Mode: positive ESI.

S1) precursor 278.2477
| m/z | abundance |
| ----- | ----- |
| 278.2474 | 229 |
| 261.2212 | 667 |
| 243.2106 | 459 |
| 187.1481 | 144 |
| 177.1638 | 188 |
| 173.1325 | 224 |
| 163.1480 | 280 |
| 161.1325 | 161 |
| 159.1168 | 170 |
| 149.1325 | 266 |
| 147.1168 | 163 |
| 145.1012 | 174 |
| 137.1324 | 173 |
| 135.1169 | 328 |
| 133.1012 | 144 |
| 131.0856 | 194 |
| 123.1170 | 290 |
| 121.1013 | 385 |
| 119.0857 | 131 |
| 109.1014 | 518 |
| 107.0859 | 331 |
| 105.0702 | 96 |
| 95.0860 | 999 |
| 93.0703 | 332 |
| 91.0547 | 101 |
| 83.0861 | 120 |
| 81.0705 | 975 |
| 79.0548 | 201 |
Ion formula C18H32NO+; adduct and structure open. It comes off at 9.9 min.
Assigned peaks: 278.2474 precursor; 261.2212 C18H29O+ (NH3 lost); 243.2106 C18H27+ (H2O + NH3 lost); 177.1638 C13H21+; 163.1480 C12H19+; 161.1325 C12H17+; 149.1325 C11H17+; 147.1168 C11H15+; 145.1012 C11H13+; 137.1324 C10H17+; 135.1169 C10H15+; 133.1012 C10H13+; 131.0856 C10H11+; 123.1170 C9H15+; 121.1013 C9H13+; 119.0857 C9H11+; 109.1014 C8H13+; 107.0859 C8H11+; 105.0702 C8H9+; 95.0860 C7H11+; 93.0703 C7H9+; 91.0547 C7H7+; 83.0861 C6H11+; 81.0705 C6H9+; 79.0548 C6H7+

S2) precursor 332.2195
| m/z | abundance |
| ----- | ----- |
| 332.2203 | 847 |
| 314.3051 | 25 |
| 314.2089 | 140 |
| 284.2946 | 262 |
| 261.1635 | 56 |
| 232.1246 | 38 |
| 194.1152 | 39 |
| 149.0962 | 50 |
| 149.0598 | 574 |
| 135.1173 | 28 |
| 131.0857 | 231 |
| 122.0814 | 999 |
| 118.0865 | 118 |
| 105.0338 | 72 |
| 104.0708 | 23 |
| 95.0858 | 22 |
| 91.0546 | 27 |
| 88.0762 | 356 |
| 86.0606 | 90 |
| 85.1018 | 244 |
Ion formula C18H31NNaO3+; adduct and structure open. This ion alone may not settle the call. It comes off at 9.9 min.
Assigned peaks: 332.2203 precursor; 314.2089 C18H29NNaO2+ (H2O lost); 149.0962 C10H13O+; 149.0598 C9H9O2+; 131.0857 C10H11+; 122.0814 C4H12NO3+; 118.0865 C5H12NO2+; 105.0338 C7H5O+; 88.0762 C4H10NO+; 86.0606 C4H8NO+; 85.1018 C6H13+

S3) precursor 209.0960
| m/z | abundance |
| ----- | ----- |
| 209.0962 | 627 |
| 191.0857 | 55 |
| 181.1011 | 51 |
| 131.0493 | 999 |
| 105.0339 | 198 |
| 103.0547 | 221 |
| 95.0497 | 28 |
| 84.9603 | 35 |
Likely formula C15H12O ([M+H]+, ion C15H13O+). Class: Linear 1,3-diarylpropanoids. It comes off at 9.8 min.
Structure candidates for C15H12O [M+H]+, most likely first: Chalcone, O=C(C=Cc1ccccc1)c1ccccc1: 49%; none of these: 51%
Assigned peaks: 209.0962 precursor; 191.0857 C15H11+ (H2O lost); 181.1011 C14H13+ (CO lost); 131.0493 C9H7O+ (C6H6 lost); 105.0339 C7H5O+; 103.0547 C8H7+

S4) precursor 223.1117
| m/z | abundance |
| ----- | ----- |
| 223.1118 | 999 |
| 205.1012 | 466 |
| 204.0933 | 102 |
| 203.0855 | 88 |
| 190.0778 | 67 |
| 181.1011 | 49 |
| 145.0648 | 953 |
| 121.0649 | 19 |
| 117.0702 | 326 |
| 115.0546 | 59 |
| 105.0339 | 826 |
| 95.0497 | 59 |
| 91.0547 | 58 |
Likely formula C16H14O ([M+H]+, ion C16H15O+). It comes off at 9.9 min.
Structure candidates for C16H14O [M+H]+, most likely first: Dypnone, CC(=CC(=O)c1ccccc1)c1ccccc1: 27%; 2-methyl-1,3-diphenylprop-2-en-1-one, CC(=Cc1ccccc1)C(=O)c1ccccc1: 4%; none of these: 69%
Assigned peaks: 223.1118 precursor; 205.1012 C16H13+ (H2O lost); 204.0933 C16H12+•; 181.1011 C14H13+ (C2H2O lost); 145.0648 C10H9O+ (C6H6 lost); 117.0702 C9H9+; 115.0546 C9H7+; 105.0339 C7H5O+; 95.0497 C6H7O+; 91.0547 C7H7+

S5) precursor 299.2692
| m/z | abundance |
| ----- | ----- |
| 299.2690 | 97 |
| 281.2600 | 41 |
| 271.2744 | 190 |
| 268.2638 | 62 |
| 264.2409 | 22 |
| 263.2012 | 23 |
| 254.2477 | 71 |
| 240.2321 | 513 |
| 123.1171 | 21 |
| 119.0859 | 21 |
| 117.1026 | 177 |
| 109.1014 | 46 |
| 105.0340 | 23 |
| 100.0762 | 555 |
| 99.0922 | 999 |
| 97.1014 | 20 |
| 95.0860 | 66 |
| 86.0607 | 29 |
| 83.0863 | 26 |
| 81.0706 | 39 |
Likely formula C17H34N2O2 ([M+H]+, ion C17H35N2O2+). It comes off at 9.9 min.
Structure candidates for C17H34N2O2 [M+H]+, most likely first: CCCCCCCCCCCC(=O)NCCCN(C)C=O (in silico): 8%; CCCCCCCCCCCC(=O)NCCCCNC=O (in silico): 3%; none of these: 89%
Assigned peaks: 299.2690 precursor; 281.2600 C17H33N2O+ (H2O lost); 271.2744 C16H35N2O+ (CO lost); 254.2477 C16H32NO+ (CH3NO lost); 240.2321 C15H30NO+ (C2H5NO lost); 117.1026 C5H13N2O+; 109.1014 C8H13+; 100.0762 C5H10NO+; 99.0922 C5H11N2+; 95.0860 C7H11+

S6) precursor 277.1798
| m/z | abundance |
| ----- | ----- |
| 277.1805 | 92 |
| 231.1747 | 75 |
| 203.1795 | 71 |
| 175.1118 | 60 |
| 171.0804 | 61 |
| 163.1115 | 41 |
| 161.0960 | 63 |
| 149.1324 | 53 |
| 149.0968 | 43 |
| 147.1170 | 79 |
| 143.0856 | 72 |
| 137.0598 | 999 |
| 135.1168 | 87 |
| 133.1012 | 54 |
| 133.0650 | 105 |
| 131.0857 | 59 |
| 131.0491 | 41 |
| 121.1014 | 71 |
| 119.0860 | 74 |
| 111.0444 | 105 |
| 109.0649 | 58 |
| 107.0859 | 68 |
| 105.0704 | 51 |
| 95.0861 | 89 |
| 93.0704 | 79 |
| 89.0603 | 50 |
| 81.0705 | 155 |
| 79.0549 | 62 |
Ion formula C17H25O3+; adduct and structure open. It comes off at 9.8 min.
Assigned peaks: 277.1805 precursor; 231.1747 C16H23O+ (CH2O2 lost); 203.1795 C15H23+ (C2H2O3 lost); 175.1118 C12H15O+; 163.1115 C11H15O+; 161.0960 C11H13O+; 149.1324 C11H17+; 149.0968 C10H13O+; 147.1170 C11H15+; 143.0856 C11H11+; 137.0598 C8H9O2+; 135.1168 C10H15+; 133.1012 C10H13+; 133.0650 C9H9O+; 131.0857 C10H11+; 131.0491 C9H7O+; 121.1014 C9H13+; 119.0860 C9H11+; 111.0444 C6H7O2+; 109.0649 C7H9O+; 107.0859 C8H11+; 105.0704 C8H9+; 95.0861 C7H11+; 93.0704 C7H9+; 81.0705 C6H9+; 79.0549 C6H7+

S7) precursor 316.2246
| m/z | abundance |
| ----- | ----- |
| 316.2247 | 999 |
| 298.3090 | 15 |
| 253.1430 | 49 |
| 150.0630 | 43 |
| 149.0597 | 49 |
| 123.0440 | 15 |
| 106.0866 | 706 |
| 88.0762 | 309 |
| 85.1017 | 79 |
Ion formula C18H31NNaO2+; adduct and structure open. This ion alone may not settle the call. It comes off at 9.8 min.
Assigned peaks: 316.2247 precursor; 149.0597 C9H9O2+; 106.0866 C4H12NO2+; 88.0762 C4H10NO+; 85.1017 C6H13+

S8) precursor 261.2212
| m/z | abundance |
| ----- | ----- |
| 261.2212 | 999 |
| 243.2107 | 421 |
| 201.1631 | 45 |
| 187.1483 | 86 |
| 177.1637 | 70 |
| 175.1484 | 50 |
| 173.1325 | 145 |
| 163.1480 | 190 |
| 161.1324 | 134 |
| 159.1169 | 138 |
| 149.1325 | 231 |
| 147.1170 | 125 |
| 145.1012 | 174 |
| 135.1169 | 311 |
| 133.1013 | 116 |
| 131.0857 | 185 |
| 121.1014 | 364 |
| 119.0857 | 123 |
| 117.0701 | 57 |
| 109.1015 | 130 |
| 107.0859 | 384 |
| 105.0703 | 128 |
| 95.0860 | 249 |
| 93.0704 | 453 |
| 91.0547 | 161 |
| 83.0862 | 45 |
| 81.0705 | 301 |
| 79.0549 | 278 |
Ion formula C18H29O+; adduct and structure open. Class: Fatty Acyls. It comes off at 9.8 min.
Assigned peaks: 261.2212 precursor; 243.2107 C18H27+ (H2O lost); 187.1483 C14H19+ (C4H10O lost); 177.1637 C13H21+ (C5H8O lost); 175.1484 C13H19+ (C5H10O lost); 173.1325 C13H17+ (C5H12O lost); 163.1480 C12H19+ (C6H10O lost); 161.1324 C12H17+; 159.1169 C12H15+; 149.1325 C11H17+; 147.1170 C11H15+; 145.1012 C11H13+; 135.1169 C10H15+; 133.1013 C10H13+; 131.0857 C10H11+; 121.1014 C9H13+; 119.0857 C9H11+; 117.0701 C9H9+; 109.1015 C8H13+; 107.0859 C8H11+; 105.0703 C8H9+; 95.0860 C7H11+; 93.0704 C7H9+; 91.0547 C7H7+; 83.0862 C6H11+; 81.0705 C6H9+; 79.0549 C6H7+

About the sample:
Source given for the study: environmental samples
Instrument: Q Exactive
Preparation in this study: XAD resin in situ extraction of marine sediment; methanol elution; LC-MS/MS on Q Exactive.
Material: marine sediment
Extract: XAD resin in situ extraction
Project: LC-MS/MS of XAD in situ extraction of marine sediment
Accession: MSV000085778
